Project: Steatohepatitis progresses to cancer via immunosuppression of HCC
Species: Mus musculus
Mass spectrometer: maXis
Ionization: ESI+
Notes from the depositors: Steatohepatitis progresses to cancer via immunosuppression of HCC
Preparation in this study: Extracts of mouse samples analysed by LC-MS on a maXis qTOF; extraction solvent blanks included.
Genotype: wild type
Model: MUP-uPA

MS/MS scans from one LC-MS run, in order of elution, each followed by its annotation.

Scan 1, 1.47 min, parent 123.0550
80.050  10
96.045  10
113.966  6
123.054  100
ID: Likely formula C6H6N2O ([M+H]+, ion C6H7N2O+).
Assigned peaks: m/z 80.050 C5H6N+ (loss of HNCO); m/z 96.045 C5H6NO+ (loss of HCN); m/z 123.054 C6H7N2O+ precursor
Structure candidates for C6H6N2O [M+H]+, most likely first: Nicotinamide, NC(=O)c1cccnc1 48%; Isonicotinamide, NC(=O)c1ccncc1 24%; 4H-pyrrolo[1,2-e][1,2,5]oxadiazine, C1=NOc2cccn2C1 4%; none of these 24%

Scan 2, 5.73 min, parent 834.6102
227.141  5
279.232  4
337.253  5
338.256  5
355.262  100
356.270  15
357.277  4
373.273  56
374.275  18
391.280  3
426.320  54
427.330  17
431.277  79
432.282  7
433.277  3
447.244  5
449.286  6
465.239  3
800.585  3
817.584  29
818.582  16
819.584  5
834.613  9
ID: Ion formula C48H84NO10+; adduct and structure open. Class: Steroids and steroid derivatives.
Assigned peaks: m/z 227.141 C16H19O+; m/z 337.253 C24H33O+; m/z 338.256 C16H36NO6+; m/z 355.262 C24H35O2+; m/z 373.273 C24H37O3+; m/z 426.320 C24H44NO5+; m/z 817.584 C48H81O10+ (loss of NH3); m/z 818.582 C47H80NO10+ (loss of CH4); m/z 834.613 C48H84NO10+ precursor

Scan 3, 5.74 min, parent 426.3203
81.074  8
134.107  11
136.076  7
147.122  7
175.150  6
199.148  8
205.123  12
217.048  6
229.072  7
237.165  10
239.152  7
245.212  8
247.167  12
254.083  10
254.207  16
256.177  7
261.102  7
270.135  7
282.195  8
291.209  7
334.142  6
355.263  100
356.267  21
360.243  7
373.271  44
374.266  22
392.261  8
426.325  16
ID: Ion formula C24H44NO5+; adduct and structure open. Class: Steroids and steroid derivatives.
Assigned peaks: m/z 199.148 C15H19+; m/z 205.123 C13H17O2+; m/z 245.212 C14H29O3+; m/z 270.135 C13H20NO5+; m/z 355.263 C24H35O2+ (loss of H9NO3); m/z 373.271 C24H37O3+ (loss of 2 H2O + NH3); m/z 374.266 C23H36NO3+ (loss of CH8O2); m/z 426.325 C24H44NO5+ precursor

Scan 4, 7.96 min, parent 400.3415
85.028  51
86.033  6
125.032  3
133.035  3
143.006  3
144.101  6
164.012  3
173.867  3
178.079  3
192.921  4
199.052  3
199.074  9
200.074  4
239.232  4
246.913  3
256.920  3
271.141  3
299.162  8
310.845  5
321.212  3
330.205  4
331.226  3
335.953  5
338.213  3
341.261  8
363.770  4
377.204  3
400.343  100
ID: Ion formula C23H46NO4+; adduct and structure open. Class: Fatty Acyls.
Assigned peaks: m/z 85.028 C4H5O2+; m/z 144.101 C7H14NO2+; m/z 400.343 C23H46NO4+ precursor

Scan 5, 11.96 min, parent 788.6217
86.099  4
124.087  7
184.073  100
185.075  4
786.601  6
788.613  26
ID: Likely formula C44H86NO8P ([M+H]+, ion C44H87NO8P+). Class: Glycerophospholipids.
Assigned peaks: m/z 184.073 C5H15NO4P+; m/z 788.613 C44H87NO8P+ precursor
